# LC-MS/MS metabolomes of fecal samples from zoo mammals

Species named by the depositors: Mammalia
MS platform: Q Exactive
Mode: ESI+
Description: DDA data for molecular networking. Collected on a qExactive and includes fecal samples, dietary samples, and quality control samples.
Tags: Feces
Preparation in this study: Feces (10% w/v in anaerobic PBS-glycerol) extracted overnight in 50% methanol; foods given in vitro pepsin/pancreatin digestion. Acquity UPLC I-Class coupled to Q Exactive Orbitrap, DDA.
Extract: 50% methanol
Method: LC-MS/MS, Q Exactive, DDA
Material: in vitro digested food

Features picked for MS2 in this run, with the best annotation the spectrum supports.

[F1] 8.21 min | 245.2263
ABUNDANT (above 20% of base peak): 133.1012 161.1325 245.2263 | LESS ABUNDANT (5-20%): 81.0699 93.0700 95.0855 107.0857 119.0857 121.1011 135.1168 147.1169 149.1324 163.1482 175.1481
The ion is C18H29+. Estimated probability 1.00.
Assigned peaks: m/z 81.0699 C6H9+ loss of C12H20 | m/z 93.0700 C7H9+ loss of C11H20 | m/z 95.0855 C7H11+ loss of C11H18 | m/z 107.0857 C8H11+ loss of C10H18 | m/z 119.0857 C9H11+ loss of C9H18 | m/z 121.1011 C9H13+ loss of C9H16 | m/z 133.1012 C10H13+ loss of C8H16 | m/z 135.1168 C10H15+ loss of C8H14 | m/z 147.1169 C11H15+ loss of C7H14 | m/z 149.1324 C11H17+ loss of C7H12 | m/z 161.1325 C12H17+ loss of C6H12 | m/z 163.1482 C12H19+ loss of C6H10 | m/z 175.1481 C13H19+ loss of C5H10 | m/z 245.2263 precursor

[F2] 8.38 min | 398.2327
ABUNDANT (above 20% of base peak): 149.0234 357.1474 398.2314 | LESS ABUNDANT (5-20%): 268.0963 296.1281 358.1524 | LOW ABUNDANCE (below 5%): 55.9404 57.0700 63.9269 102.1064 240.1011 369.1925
The ion is C24H32NO4+. Estimated probability 1.00.
Assigned peaks: m/z 149.0234 C8H5O3+ | m/z 268.0963 C16H14NO3+ loss of C8H18O | m/z 296.1281 C18H18NO3+ loss of C6H14O | m/z 398.2314 precursor

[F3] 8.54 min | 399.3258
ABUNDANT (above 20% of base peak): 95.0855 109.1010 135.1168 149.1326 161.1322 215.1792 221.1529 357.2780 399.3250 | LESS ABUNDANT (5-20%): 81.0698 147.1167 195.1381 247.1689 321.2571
C27H43O2+; most likely C27H46O4 as [M+H-2H2O]+. No structure assigned. Class: Steroids and steroid derivatives. Estimated probability 0.77.
Chance of each structure for C27H46O4 [M+H-2H2O]+: CC(C)OC(=O)CCC(C)C1CCC2C3CCC4CC(O)CCC4(C)C3CC(O)C12C (in silico) (0.07) | CCCOC(=O)CCC(C)C1CCC2C3CCC4CC(O)CCC4(C)C3CC(O)C12C (0.07) | CC(C)OC1CCC2(C)C(C1)CC(O)C1C2CCC2(C)C(C(C)CCC(=O)O)CCC12 (0.05) | CC(C)OC1CC2CC(O)CCC2(C)C2CCC3(C)C(C(C)CCC(=O)O)CCC3C12 (0.03) | not listed (0.78)
Assigned peaks: m/z 81.0698 C6H9+ | m/z 95.0855 C7H11+ | m/z 109.1010 C8H13+ | m/z 135.1168 C10H15+ | m/z 147.1167 C11H15+ | m/z 149.1326 C11H17+ | m/z 161.1322 C12H17+ | m/z 195.1381 C12H19O2+ | m/z 215.1792 C16H23+ loss of C11H20O2 | m/z 221.1529 C14H21O2+ loss of C13H22 | m/z 247.1689 C16H23O2+ loss of C11H20 | m/z 321.2571 C24H33+ loss of C3H10O2 | m/z 357.2780 C24H37O2+ loss of C3H6 | m/z 399.3250 precursor

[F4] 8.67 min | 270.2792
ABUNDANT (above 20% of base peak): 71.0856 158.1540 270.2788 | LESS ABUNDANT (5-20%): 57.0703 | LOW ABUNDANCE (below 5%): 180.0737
C17H36NO+; most likely C17H35NO as [M+H]+. No structure assigned. Estimated probability 0.97.
Chance of each structure for C17H35NO [M+H]+: N,N-bis(2-ethylhexyl)formamide, CCCCC(CC)CN(C=O)CC(CC)CCCC (0.28) | N,N-dioctylformamide, CCCCCCCCN(C=O)CCCCCCCC (0.06) | N-octylnonanamide, CCCCCCCCNC(=O)CCCCCCCC (0.04) | not listed (0.62)
Assigned peaks: m/z 57.0703 C4H9+ | m/z 71.0856 C5H11+ loss of C12H25NO | m/z 158.1540 C9H20NO+ loss of C8H16 | m/z 270.2788 precursor

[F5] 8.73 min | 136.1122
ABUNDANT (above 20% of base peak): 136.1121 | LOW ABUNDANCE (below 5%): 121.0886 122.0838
The ion is C9H14N+. Estimated probability 1.00.
Assigned peaks: m/z 121.0886 C8H11N+• | m/z 136.1121 precursor

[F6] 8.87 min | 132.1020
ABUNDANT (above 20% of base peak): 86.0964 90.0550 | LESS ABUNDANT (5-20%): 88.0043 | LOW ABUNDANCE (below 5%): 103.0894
C6H14NO2+; most likely C6H13NO2 as [M+H]+. No structure assigned. Estimated probability 0.92.
Chance of each structure for C6H13NO2 [M+H]+: 2-(propan-2-ylamino)propanoic acid, CC(C)NC(C)C(=O)O (0.12) | Leucine, CC(C)CC(N)C(=O)O (0.04) | 2-[methyl(propan-2-yl)amino]acetic acid, CC(C)N(C)CC(=O)O (0.04) | not listed (0.80)
Assigned peaks: m/z 86.0964 C5H12N+ loss of CH2O2 | m/z 90.0550 C3H8NO2+ loss of C3H6

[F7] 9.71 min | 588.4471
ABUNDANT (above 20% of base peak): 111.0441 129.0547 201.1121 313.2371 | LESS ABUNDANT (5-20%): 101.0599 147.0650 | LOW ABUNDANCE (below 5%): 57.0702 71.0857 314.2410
C32H62NO8+; most likely C32H58O8 as [M+NH4]+. No structure assigned. Estimated probability 0.98.
Assigned peaks: m/z 71.0857 C5H11+ | m/z 101.0599 C5H9O2+ | m/z 111.0441 C6H7O2+ | m/z 129.0547 C6H9O3+ | m/z 147.0650 C6H11O4+ | m/z 201.1121 C10H17O4+ | m/z 313.2371 C18H33O4+

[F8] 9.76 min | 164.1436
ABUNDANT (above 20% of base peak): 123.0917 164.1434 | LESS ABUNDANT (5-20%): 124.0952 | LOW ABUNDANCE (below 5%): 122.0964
Unknown.

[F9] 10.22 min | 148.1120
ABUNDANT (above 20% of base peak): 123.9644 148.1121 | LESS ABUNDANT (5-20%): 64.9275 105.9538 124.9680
No annotation.

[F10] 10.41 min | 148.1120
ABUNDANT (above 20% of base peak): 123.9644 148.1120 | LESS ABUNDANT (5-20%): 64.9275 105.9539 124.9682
Unknown.

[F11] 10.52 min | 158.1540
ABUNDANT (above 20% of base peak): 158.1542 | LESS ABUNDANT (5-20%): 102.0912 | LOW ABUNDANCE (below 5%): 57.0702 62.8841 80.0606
C9H20NO+; most likely C9H19NO as [M+H]+. No structure assigned. Estimated probability 0.92.
Chance of each structure for C9H19NO [M+H]+: N,N-dibutylformamide, CCCCN(C=O)CCCC (0.30) | N-tert-butyl-2,2-dimethylpropanamide, CC(C)(C)NC(=O)C(C)(C)C (0.06) | not listed (0.64)
Assigned peaks: m/z 57.0702 C4H9+ loss of C5H11NO | m/z 102.0912 C5H12NO+ loss of C4H8 | m/z 158.1542 precursor

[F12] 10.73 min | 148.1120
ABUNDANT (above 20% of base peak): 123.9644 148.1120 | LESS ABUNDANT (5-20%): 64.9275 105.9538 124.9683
Unassigned.

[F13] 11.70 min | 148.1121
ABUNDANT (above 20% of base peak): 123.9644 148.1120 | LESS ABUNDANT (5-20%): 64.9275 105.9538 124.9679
No annotation.

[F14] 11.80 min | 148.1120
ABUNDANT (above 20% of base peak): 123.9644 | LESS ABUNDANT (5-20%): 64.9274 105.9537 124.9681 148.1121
No confident match or formula.

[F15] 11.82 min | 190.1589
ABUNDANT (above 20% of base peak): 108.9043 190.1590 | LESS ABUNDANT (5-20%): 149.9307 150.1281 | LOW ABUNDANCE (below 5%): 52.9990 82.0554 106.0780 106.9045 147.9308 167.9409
No annotation.

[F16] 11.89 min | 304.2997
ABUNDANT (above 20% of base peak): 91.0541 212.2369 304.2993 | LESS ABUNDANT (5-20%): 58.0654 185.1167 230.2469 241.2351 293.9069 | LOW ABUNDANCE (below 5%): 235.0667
The ion is C21H38N+. Estimated probability 1.00.
Assigned peaks: m/z 58.0654 C3H8N+ | m/z 91.0541 C7H7+ | m/z 212.2369 C14H30N+ loss of C7H8 | m/z 304.2993 precursor

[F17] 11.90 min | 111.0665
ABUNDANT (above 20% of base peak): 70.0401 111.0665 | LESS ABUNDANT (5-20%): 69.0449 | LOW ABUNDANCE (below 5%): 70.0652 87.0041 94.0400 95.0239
The ion is C4H7N4+. Estimated probability 0.99.
Assigned peaks: m/z 69.0449 C3H5N2+ loss of CH2N2 | m/z 111.0665 precursor

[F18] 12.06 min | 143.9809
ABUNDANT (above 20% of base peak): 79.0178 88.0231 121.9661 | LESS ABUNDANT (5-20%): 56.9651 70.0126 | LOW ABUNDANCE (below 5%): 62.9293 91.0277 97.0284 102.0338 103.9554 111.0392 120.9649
Unknown.

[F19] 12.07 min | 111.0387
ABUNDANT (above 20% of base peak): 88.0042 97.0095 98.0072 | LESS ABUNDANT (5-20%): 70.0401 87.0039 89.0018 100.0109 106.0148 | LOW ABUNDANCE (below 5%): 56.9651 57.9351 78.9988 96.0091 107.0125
Unknown.

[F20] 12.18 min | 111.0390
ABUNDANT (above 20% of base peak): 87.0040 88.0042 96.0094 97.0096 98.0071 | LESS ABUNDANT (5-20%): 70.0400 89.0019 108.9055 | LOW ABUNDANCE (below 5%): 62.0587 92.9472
Unassigned.

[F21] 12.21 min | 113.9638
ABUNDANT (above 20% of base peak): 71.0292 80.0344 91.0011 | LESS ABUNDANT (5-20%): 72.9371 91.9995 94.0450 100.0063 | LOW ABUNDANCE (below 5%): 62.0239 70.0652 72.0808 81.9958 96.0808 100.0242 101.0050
No annotation.

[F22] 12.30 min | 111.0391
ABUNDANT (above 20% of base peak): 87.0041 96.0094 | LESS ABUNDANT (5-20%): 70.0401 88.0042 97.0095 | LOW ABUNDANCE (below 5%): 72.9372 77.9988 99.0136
Unknown.

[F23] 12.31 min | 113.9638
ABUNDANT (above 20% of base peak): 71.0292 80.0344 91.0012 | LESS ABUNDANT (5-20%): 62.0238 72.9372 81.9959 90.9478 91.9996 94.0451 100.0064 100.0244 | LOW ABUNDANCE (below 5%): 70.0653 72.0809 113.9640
Unassigned.

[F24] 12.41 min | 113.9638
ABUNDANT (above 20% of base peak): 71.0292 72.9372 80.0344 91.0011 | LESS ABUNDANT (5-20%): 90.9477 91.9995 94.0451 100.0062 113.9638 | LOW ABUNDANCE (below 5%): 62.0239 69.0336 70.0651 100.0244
Unknown.

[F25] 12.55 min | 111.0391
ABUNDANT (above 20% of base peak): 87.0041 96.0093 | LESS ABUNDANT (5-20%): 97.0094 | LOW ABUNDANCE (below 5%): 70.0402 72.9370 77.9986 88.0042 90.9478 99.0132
No confident match or formula.

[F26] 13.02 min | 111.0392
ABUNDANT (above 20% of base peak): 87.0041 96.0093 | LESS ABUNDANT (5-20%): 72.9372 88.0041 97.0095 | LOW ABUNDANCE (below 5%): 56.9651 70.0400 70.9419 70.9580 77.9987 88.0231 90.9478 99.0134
Not annotated.

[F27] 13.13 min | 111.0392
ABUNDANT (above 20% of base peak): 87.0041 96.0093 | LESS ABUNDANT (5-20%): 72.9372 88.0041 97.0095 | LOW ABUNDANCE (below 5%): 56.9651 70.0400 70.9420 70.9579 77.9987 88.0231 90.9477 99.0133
Unknown.

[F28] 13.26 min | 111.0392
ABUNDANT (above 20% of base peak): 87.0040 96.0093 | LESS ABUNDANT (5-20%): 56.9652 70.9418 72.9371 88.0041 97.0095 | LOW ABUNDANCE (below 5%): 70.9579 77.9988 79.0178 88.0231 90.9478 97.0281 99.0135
Unassigned.

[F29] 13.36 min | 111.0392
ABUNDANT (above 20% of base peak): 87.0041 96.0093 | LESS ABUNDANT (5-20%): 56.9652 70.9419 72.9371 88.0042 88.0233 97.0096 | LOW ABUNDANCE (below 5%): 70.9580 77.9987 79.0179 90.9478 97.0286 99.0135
No confident match or formula.

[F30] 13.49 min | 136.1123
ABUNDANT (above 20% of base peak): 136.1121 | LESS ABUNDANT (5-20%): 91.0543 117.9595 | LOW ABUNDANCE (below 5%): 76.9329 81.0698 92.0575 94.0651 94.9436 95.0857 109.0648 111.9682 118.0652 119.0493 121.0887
The ion is C9H14N+. Estimated probability 0.99.
Assigned peaks: m/z 81.0698 C6H9+ loss of C3H5N | m/z 91.0543 C7H7+ loss of C2H7N | m/z 94.0651 C6H8N+ loss of C3H6 | m/z 95.0857 C7H11+ loss of C2H3N | m/z 121.0887 C8H11N+• | m/z 136.1121 precursor
